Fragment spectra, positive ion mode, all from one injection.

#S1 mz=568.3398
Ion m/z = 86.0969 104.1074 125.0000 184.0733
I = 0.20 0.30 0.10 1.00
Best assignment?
Level 3: LPC 22:6 | C30H50NO7P | [M+H]+. It comes off at 10.0 min.
Annotated peaks: 86.0969 C5H12N+ | 104.1074 C5H14NO+ | 125.0000 C2H6O4P+ | 184.0733 C5H15NO4P+

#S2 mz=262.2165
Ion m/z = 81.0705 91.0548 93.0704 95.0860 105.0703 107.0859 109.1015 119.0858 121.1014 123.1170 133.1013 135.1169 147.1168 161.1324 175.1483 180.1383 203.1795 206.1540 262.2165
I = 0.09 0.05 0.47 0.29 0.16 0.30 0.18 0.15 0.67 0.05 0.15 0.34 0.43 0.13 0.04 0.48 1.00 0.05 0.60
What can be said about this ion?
Ion formula C17H28NO+; adduct and structure open. It comes off at 10.2 min.
Annotated peaks: 81.0705 C6H9+ (loss of C11H19NO) | 91.0548 C7H7+ (loss of C10H21NO) | 93.0704 C7H9+ (loss of C10H19NO) | 95.0860 C7H11+ (loss of C10H17NO) | 105.0703 C8H9+ (loss of C9H19NO) | 107.0859 C8H11+ (loss of C9H17NO) | 109.1015 C8H13+ (loss of C9H15NO) | 119.0858 C9H11+ (loss of C8H17NO) | 123.1170 C9H15+ (loss of C8H13NO) | 135.1169 C10H15+ (loss of C7H13NO) | 147.1168 C11H15+ (loss of C6H13NO) | 161.1324 C12H17+ (loss of C5H11NO) | 175.1483 C13H19+ (loss of C4H9NO) | 180.1383 C11H18NO+ (loss of C6H10) | 203.1795 C15H23+ (loss of C2H5NO) | 206.1540 C13H20NO+ (loss of C4H8) | 262.2165 C17H28NO+ precursor

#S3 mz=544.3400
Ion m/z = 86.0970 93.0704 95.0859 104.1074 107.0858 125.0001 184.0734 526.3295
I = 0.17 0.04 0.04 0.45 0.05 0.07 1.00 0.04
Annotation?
lysophosphatidylcholine; LPC 20:4; C28H50NO7P; [M+H]+. It comes off at 10.0 min.
Annotated peaks: 86.0970 C5H12N+ | 93.0704 C7H9+ | 95.0859 C7H11+ | 104.1074 C5H14NO+ | 107.0858 C8H11+ | 125.0001 C2H6O4P+ | 184.0734 C5H15NO4P+ | 526.3295 C28H49NO6P+ (loss of H2O)

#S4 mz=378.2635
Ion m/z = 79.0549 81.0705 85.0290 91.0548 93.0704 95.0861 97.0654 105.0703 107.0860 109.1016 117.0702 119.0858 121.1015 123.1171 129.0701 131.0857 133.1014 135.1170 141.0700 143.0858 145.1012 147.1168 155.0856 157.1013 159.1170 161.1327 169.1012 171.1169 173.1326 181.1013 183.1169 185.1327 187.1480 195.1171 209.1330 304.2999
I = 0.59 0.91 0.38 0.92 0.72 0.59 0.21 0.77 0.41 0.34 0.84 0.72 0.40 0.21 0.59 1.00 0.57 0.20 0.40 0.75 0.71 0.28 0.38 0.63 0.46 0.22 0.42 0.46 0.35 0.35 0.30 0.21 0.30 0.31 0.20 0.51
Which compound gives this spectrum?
C22H36NO4+; most likely C22H32O4 as [M+NH4]+. No structure assigned. It comes off at 9.9 min.
Annotated peaks: 79.0549 C6H7+ | 81.0705 C6H9+ | 85.0290 C4H5O2+ | 91.0548 C7H7+ | 93.0704 C7H9+ | 95.0861 C7H11+ | 97.0654 C6H9O+ | 105.0703 C8H9+ | 107.0860 C8H11+ | 109.1016 C8H13+ | 117.0702 C9H9+ | 119.0858 C9H11+ | 123.1171 C9H15+ | 129.0701 C10H9+ | 131.0857 C10H11+ | 135.1170 C10H15+ | 141.0700 C11H9+ | 143.0858 C11H11+ | 147.1168 C11H15+ | 155.0856 C12H11+ | 157.1013 C12H13+ | 159.1170 C12H15+ | 161.1327 C12H17+ | 169.1012 C13H13+ | 171.1169 C13H15+ | 173.1326 C13H17+ | 181.1013 C14H13+ (loss of C8H23NO4) | 183.1169 C14H15+ (loss of C8H21NO4) | 185.1327 C14H17+ (loss of C8H19NO4) | 187.1480 C14H19+ (loss of C8H17NO4) | 195.1171 C15H15+ (loss of C7H21NO4)
Possible structures for C22H32O4 [M+NH4]+ (probability): 0.48 Iloprost, CC#CCC(C)C(O)C=CC1C(O)CC2CC(=CCCCC(=O)O)CC21 | 0.52 not listed

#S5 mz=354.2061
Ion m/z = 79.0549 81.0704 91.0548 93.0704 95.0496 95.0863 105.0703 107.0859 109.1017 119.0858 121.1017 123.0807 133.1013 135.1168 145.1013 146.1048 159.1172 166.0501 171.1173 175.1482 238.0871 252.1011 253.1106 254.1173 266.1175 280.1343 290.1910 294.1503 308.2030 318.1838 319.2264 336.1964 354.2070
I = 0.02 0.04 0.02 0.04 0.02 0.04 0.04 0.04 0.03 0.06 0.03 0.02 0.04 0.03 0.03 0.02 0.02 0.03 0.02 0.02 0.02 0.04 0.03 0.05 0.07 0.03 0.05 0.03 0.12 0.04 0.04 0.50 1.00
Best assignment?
Ion formula C22H28NO3+; adduct and structure open. It comes off at 10.2 min.
Annotated peaks: 79.0549 C6H7+ | 81.0704 C6H9+ | 91.0548 C7H7+ | 93.0704 C7H9+ | 95.0496 C6H7O+ | 95.0863 C7H11+ | 105.0703 C8H9+ | 107.0859 C8H11+ | 109.1017 C8H13+ | 119.0858 C9H11+ | 123.0807 C8H11O+ | 135.1168 C10H15+ | 159.1172 C12H15+ (loss of C10H13NO3) | 166.0501 C8H8NO3+ (loss of C14H20) | 171.1173 C13H15+ (loss of C9H13NO3) | 175.1482 C13H19+ (loss of C9H9NO3) | 238.0871 C15H12NO2+ (loss of C7H16O) | 266.1175 C17H16NO2+ (loss of C5H12O) | 280.1343 C18H18NO2+ (loss of C4H10O) | 290.1910 C21H24N+ (loss of CH2O2 + H2O) | 294.1503 C19H20NO2+ (loss of C3H8O) | 336.1964 C22H26NO2+ (loss of H2O) | 354.2070 C22H28NO3+ precursor

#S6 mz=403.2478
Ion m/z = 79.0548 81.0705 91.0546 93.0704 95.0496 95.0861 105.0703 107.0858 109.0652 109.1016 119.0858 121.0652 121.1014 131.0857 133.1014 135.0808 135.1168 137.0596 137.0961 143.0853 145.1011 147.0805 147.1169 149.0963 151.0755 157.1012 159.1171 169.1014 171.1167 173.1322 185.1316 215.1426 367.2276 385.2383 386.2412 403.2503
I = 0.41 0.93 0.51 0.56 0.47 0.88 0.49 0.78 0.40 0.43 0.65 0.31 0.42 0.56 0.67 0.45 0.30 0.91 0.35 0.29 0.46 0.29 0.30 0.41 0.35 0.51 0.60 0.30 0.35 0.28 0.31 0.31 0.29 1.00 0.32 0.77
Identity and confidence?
C24H35O5+; most likely C24H34O5 as [M+H]+. No structure assigned. It comes off at 10.0 min.
Annotated peaks: 79.0548 C6H7+ | 81.0705 C6H9+ | 91.0546 C7H7+ | 93.0704 C7H9+ | 95.0496 C6H7O+ | 95.0861 C7H11+ | 105.0703 C8H9+ | 107.0858 C8H11+ | 109.0652 C7H9O+ | 109.1016 C8H13+ | 119.0858 C9H11+ | 121.0652 C8H9O+ | 131.0857 C10H11+ | 135.0808 C9H11O+ | 135.1168 C10H15+ | 137.0596 C8H9O2+ | 137.0961 C9H13O+ | 143.0853 C11H11+ | 147.0805 C10H11O+ | 147.1169 C11H15+ | 149.0963 C10H13O+ | 151.0755 C9H11O2+ | 157.1012 C12H13+ | 159.1171 C12H15+ | 169.1014 C13H13+ | 171.1167 C13H15+ | 173.1322 C13H17+ | 367.2276 C24H31O3+ (loss of 2 H2O) | 385.2383 C24H33O4+ (loss of H2O) | 403.2503 C24H35O5+ precursor
Possible structures for C24H34O5 [M+H]+ (probability): 0.16 Gamabufotalin, CC12CCC(O)CC1CCC1C2C(O)CC2(C)C(c3ccc(=O)oc3)CCC12O | 0.07 Aspernidgulene B1, CCC(C)C(=O)C(C)=CC(C)=CC=CC=CC1(C)C(C)C(=O)OC1C(C)C(=O)O | 0.04 CC1=C2C(C)C(=O)C3(C)C(C)CC4OCC4C3C3OC(=O)OC3(CC1C)C2(C)C | 0.73 not listed

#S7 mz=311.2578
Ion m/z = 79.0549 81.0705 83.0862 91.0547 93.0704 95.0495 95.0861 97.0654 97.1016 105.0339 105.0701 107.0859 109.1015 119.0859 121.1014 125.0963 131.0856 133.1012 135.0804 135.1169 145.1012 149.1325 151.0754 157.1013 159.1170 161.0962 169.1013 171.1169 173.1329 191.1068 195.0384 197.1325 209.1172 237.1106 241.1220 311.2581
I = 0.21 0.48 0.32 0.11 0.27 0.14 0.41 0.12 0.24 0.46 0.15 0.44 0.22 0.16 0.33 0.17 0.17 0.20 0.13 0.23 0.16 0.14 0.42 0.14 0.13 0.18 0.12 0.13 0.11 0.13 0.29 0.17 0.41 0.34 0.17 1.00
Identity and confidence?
Ion formula C19H35O3+; adduct and structure open. It comes off at 9.9 min.
Annotated peaks: 79.0549 C6H7+ | 81.0705 C6H9+ | 83.0862 C6H11+ | 91.0547 C7H7+ | 93.0704 C7H9+ | 95.0495 C6H7O+ | 95.0861 C7H11+ | 97.0654 C6H9O+ | 97.1016 C7H13+ | 105.0339 C7H5O+ | 105.0701 C8H9+ | 107.0859 C8H11+ | 109.1015 C8H13+ | 119.0859 C9H11+ (loss of C10H24O3) | 125.0963 C8H13O+ (loss of C11H22O2) | 131.0856 C10H11+ (loss of C9H24O3) | 135.0804 C9H11O+ (loss of C10H24O2) | 135.1169 C10H15+ (loss of C9H20O3) | 149.1325 C11H17+ (loss of C8H18O3) | 151.0754 C9H11O2+ (loss of C10H24O) | 157.1013 C12H13+ (loss of C7H22O3) | 159.1170 C12H15+ (loss of C7H20O3) | 161.0962 C11H13O+ (loss of C8H22O2) | 171.1169 C13H15+ (loss of C6H20O3) | 311.2581 C19H35O3+ precursor

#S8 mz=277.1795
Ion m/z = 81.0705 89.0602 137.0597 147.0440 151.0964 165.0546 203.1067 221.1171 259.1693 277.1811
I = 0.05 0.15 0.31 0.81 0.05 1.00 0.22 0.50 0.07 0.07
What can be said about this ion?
Ion formula C17H25O3+; adduct and structure open. It comes off at 10.0 min.
Annotated peaks: 81.0705 C6H9+ (loss of C11H16O3) | 137.0597 C8H9O2+ (loss of C9H16O) | 147.0440 C9H7O2+ (loss of C8H18O) | 165.0546 C9H9O3+ (loss of C8H16) | 203.1067 C13H15O2+ (loss of C4H10O) | 221.1171 C13H17O3+ (loss of C4H8) | 259.1693 C17H23O2+ (loss of H2O) | 277.1811 C17H25O3+ precursor

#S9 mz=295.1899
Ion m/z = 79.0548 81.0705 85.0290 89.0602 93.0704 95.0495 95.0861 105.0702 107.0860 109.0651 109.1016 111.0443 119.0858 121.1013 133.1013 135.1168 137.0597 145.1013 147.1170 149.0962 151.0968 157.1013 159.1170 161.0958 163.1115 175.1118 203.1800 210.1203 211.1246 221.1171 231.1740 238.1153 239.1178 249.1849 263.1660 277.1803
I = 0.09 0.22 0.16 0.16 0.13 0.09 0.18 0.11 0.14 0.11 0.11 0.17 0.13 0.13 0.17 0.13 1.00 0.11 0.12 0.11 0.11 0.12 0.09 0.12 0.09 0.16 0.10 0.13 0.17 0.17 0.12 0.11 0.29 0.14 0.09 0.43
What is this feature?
C17H27O4+; most likely C17H26O4 as [M+H]+. No structure assigned. It comes off at 10.0 min.
Annotated peaks: 79.0548 C6H7+ | 81.0705 C6H9+ | 85.0290 C4H5O2+ | 93.0704 C7H9+ | 95.0495 C6H7O+ | 95.0861 C7H11+ | 105.0702 C8H9+ (loss of C9H18O4) | 107.0860 C8H11+ (loss of C9H16O4) | 109.0651 C7H9O+ (loss of C10H18O3) | 109.1016 C8H13+ (loss of C9H14O4) | 111.0443 C6H7O2+ (loss of C11H20O2) | 119.0858 C9H11+ (loss of C8H16O4) | 135.1168 C10H15+ (loss of C7H12O4) | 137.0597 C8H9O2+ (loss of C9H18O2) | 147.1170 C11H15+ (loss of C6H12O4) | 149.0962 C10H13O+ (loss of C7H14O3) | 151.0968 C6H15O4+ (loss of C11H12) | 157.1013 C12H13+ (loss of C5H14O4) | 159.1170 C12H15+ (loss of C5H12O4) | 161.0958 C11H13O+ (loss of C6H14O3) | 163.1115 C11H15O+ (loss of C6H12O3) | 175.1118 C12H15O+ (loss of C5H12O3) | 203.1800 C15H23+ (loss of C2H4O4) | 221.1171 C13H17O3+ (loss of C4H10O) | 249.1849 C16H25O2+ (loss of CH2O2) | 277.1803 C17H25O3+ (loss of H2O)

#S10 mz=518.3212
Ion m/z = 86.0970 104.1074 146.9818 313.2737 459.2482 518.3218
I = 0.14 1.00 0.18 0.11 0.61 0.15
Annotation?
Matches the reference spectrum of LPC 16:0: C24H50NO7P, ion [M+Na]+. Compound class: lysophosphatidylcholine. It comes off at 10.2 min.
Annotated peaks: 86.0970 C5H12N+ | 104.1074 C5H14NO+ | 146.9818 C2H5NaO4P+ | 313.2737 C19H37O3+ | 459.2482 C21H41NaO7P+ (loss of C3H9N) | 518.3218 C24H50NNaO7P+ precursor

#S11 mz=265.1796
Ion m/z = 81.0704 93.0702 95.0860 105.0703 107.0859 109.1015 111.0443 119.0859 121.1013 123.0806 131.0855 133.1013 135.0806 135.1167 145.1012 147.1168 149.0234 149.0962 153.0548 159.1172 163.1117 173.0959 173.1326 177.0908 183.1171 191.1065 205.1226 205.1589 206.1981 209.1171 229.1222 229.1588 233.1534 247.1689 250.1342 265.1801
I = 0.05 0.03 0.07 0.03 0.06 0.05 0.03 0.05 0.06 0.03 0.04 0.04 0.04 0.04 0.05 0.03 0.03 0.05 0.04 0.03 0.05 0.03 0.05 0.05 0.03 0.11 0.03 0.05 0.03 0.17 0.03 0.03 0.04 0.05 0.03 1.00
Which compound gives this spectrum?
Ion formula C16H25O3+; adduct and structure open. It comes off at 10.3 min.
Annotated peaks: 81.0704 C6H9+ (loss of C10H16O3) | 93.0702 C7H9+ (loss of C9H16O3) | 95.0860 C7H11+ (loss of C9H14O3) | 105.0703 C8H9+ (loss of C8H16O3) | 107.0859 C8H11+ (loss of C8H14O3) | 109.1015 C8H13+ (loss of C8H12O3) | 111.0443 C6H7O2+ (loss of C10H18O) | 119.0859 C9H11+ (loss of C7H14O3) | 123.0806 C8H11O+ (loss of C8H14O2) | 131.0855 C10H11+ (loss of C6H14O3) | 135.0806 C9H11O+ (loss of C7H14O2) | 135.1167 C10H15+ (loss of C6H10O3) | 147.1168 C11H15+ (loss of C5H10O3) | 149.0962 C10H13O+ (loss of C6H12O2) | 153.0548 C8H9O3+ (loss of C8H16) | 159.1172 C12H15+ (loss of C4H10O3) | 163.1117 C11H15O+ (loss of C5H10O2) | 173.1326 C13H17+ (loss of C3H8O3) | 177.0908 C11H13O2+ (loss of C5H12O) | 183.1171 C14H15+ (loss of C2H10O3) | 191.1065 C12H15O2+ (loss of C4H10O) | 205.1226 C13H17O2+ (loss of C3H8O) | 205.1589 C14H21O+ (loss of C2H4O2) | 209.1171 C12H17O3+ (loss of C4H8) | 229.1588 C16H21O+ (loss of 2 H2O) | 233.1534 C15H21O2+ (loss of CH4O) | 265.1801 C16H25O3+ precursor

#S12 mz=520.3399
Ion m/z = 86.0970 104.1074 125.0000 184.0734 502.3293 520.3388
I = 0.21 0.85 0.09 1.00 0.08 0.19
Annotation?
Fragments are those of a lysophosphatidylcholine. Mass fits LPC 18:2, C26H50NO7P, as [M+H]+. It comes off at 10.1 min.
Annotated peaks: 86.0970 C5H12N+ | 104.1074 C5H14NO+ | 125.0000 C2H6O4P+ | 184.0734 C5H15NO4P+ | 502.3293 C26H49NO6P+ (loss of H2O) | 520.3388 C26H51NO7P+ precursor

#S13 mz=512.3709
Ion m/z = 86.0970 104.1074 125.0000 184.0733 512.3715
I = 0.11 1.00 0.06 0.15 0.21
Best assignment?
Ion formula C25H55NO7P+; adduct and structure open. Class: Glycerophospholipids. It comes off at 10.2 min.
Annotated peaks: 86.0970 C5H12N+ | 104.1074 C5H14NO+ | 125.0000 C2H6O4P+ | 184.0733 C5H15NO4P+ | 512.3715 C25H55NO7P+ precursor

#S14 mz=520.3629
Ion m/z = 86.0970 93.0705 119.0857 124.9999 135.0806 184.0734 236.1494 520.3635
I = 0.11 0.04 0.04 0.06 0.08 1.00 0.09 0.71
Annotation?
Precursor ion composition C30H50NO6+; no structure assigned. It comes off at 10.0 min.
Annotated peaks: 86.0970 C5H12N+ | 93.0705 C7H9+ | 119.0857 C9H11+ | 135.0806 C9H11O+ | 184.0734 C9H12O4+• | 236.1494 C10H22NO5+ | 520.3635 C30H50NO6+ precursor

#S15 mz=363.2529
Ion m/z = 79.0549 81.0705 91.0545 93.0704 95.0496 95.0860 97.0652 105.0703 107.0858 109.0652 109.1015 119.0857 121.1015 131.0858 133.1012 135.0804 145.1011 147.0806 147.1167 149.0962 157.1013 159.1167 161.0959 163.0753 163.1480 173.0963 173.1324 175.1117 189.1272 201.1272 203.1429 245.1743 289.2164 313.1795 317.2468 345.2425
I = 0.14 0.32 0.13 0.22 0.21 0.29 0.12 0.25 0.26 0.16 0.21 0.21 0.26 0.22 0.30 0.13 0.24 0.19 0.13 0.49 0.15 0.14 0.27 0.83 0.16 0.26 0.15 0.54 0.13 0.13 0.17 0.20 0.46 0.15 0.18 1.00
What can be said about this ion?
C22H35O4+; most likely C22H34O4 as [M+H]+. No structure assigned. It comes off at 10.2 min.
Annotated peaks: 79.0549 C6H7+ | 81.0705 C6H9+ | 91.0545 C7H7+ | 93.0704 C7H9+ | 95.0496 C6H7O+ | 95.0860 C7H11+ | 97.0652 C6H9O+ | 105.0703 C8H9+ | 107.0858 C8H11+ | 109.0652 C7H9O+ | 109.1015 C8H13+ | 119.0857 C9H11+ | 131.0858 C10H11+ | 135.0804 C9H11O+ | 147.0806 C10H11O+ | 147.1167 C11H15+ | 149.0962 C10H13O+ | 157.1013 C12H13+ | 159.1167 C12H15+ | 161.0959 C11H13O+ | 163.0753 C10H11O2+ | 163.1480 C12H19+ | 173.0963 C12H13O+ (loss of C10H22O3) | 173.1324 C13H17+ (loss of C9H18O4) | 175.1117 C12H15O+ (loss of C10H20O3) | 189.1272 C13H17O+ (loss of C9H18O3) | 201.1272 C14H17O+ (loss of C8H18O3) | 203.1429 C14H19O+ (loss of C8H16O3) | 289.2164 C19H29O2+ (loss of C3H6O2) | 345.2425 C22H33O3+ (loss of H2O)

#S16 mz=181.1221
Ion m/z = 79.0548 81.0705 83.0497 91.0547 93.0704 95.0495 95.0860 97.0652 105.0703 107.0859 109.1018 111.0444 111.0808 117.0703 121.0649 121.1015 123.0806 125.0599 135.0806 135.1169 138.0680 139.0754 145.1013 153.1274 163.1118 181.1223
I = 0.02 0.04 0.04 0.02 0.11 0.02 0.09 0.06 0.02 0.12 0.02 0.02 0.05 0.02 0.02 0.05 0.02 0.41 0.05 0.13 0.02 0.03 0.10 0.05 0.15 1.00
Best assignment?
C11H17O2+; most likely C11H16O2 as [M+H]+. No structure assigned. It comes off at 10.0 min.
Annotated peaks: 79.0548 C6H7+ (loss of C5H10O2) | 81.0705 C6H9+ (loss of C5H8O2) | 83.0497 C5H7O+ (loss of C6H10O) | 91.0547 C7H7+ (loss of C4H10O2) | 93.0704 C7H9+ (loss of C4H8O2) | 95.0495 C6H7O+ (loss of C5H10O) | 95.0860 C7H11+ (loss of C4H6O2) | 97.0652 C6H9O+ (loss of C5H8O) | 105.0703 C8H9+ (loss of C3H8O2) | 107.0859 C8H11+ (loss of C3H6O2) | 109.1018 C8H13+ (loss of C3H4O2) | 111.0444 C6H7O2+ (loss of C5H10) | 111.0808 C7H11O+ (loss of C4H6O) | 117.0703 C9H9+ (loss of C2H8O2) | 121.0649 C8H9O+ (loss of C3H8O) | 123.0806 C8H11O+ (loss of C3H6O) | 125.0599 C7H9O2+ (loss of C4H8) | 135.0806 C9H11O+ (loss of C2H6O) | 135.1169 C10H15+ (loss of CH2O2) | 139.0754 C8H11O2+ (loss of C3H6) | 153.1274 C10H17O+ (loss of CO) | 163.1118 C11H15O+ (loss of H2O) | 181.1223 C11H17O2+ precursor

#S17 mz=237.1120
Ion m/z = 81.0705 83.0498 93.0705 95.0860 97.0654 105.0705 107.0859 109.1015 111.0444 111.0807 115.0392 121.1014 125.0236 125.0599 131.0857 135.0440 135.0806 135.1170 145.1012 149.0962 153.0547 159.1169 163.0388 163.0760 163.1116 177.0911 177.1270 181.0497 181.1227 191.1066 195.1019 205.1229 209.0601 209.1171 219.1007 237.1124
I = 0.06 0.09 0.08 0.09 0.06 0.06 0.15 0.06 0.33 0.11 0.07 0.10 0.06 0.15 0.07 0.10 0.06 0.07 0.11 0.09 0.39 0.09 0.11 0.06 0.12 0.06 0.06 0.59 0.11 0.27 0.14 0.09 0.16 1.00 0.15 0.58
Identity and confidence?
Ion formula C13H17O4+; adduct and structure open. It comes off at 10.0 min.
Annotated peaks: 81.0705 C6H9+ (loss of C7H8O4) | 83.0498 C5H7O+ (loss of C8H10O3) | 93.0705 C7H9+ (loss of C6H8O4) | 95.0860 C7H11+ (loss of C6H6O4) | 97.0654 C6H9O+ (loss of C7H8O3) | 105.0705 C8H9+ (loss of C5H8O4) | 107.0859 C8H11+ (loss of C5H6O4) | 109.1015 C8H13+ (loss of C5H4O4) | 111.0444 C6H7O2+ (loss of C7H10O2) | 111.0807 C7H11O+ (loss of C6H6O3) | 115.0392 C5H7O3+ (loss of C8H10O) | 125.0236 C6H5O3+ (loss of C7H12O) | 125.0599 C7H9O2+ (loss of C6H8O2) | 131.0857 C10H11+ (loss of C3H6O4) | 135.0440 C8H7O2+ (loss of C5H10O2) | 135.0806 C9H11O+ (loss of C4H6O3) | 135.1170 C10H15+ (loss of C3H2O4) | 149.0962 C10H13O+ (loss of C3H4O3) | 153.0547 C8H9O3+ (loss of C5H8O) | 159.1169 C12H15+ (loss of CH2O4) | 163.0388 C9H7O3+ (loss of C4H10O) | 163.0760 C10H11O2+ (loss of C3H6O2) | 163.1116 C11H15O+ (loss of C2H2O3) | 177.0911 C11H13O2+ (loss of C2H4O2) | 181.0497 C9H9O4+ (loss of C4H8) | 181.1227 C11H17O2+ (loss of C2O2) | 191.1066 C12H15O2+ (loss of CH2O2) | 195.1019 C11H15O3+ (loss of C2H2O) | 209.1171 C12H17O3+ (loss of CO) | 237.1124 C13H17O4+ precursor
Possible structures for C13H16O4 [M+H]+ (probability): 0.06 CC1(C)CC(=O)C2=C(C1)OC1OC(=O)CC21C | 0.06 CC1(C)CC(=O)C2=C(C1)OC1(CCC(=O)O1)C2 | 0.88 not listed

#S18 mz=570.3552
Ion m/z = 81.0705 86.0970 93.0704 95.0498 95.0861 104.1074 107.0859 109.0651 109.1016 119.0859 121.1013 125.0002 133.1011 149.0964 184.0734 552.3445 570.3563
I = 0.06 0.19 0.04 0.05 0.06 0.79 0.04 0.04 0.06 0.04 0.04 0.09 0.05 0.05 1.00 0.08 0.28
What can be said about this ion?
Level 3: LPC 22:5 | C30H52NO7P | [M+H]+. It comes off at 10.1 min.
Annotated peaks: 81.0705 C6H9+ | 86.0970 C5H12N+ | 93.0704 C7H9+ | 95.0498 C6H7O+ | 95.0861 C7H11+ | 104.1074 C5H14NO+ | 107.0859 C8H11+ | 109.0651 C7H9O+ | 109.1016 C8H13+ | 119.0859 C9H11+ | 125.0002 C2H6O4P+ | 149.0964 C10H13O+ | 184.0734 C5H15NO4P+ | 570.3563 C30H53NO7P+ precursor

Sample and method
Source given for the study: environmental samples
Instrument: Q Exactive
Preparation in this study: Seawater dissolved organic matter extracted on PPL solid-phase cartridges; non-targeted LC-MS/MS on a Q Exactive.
Extract: PPL solid-phase extraction
Setting: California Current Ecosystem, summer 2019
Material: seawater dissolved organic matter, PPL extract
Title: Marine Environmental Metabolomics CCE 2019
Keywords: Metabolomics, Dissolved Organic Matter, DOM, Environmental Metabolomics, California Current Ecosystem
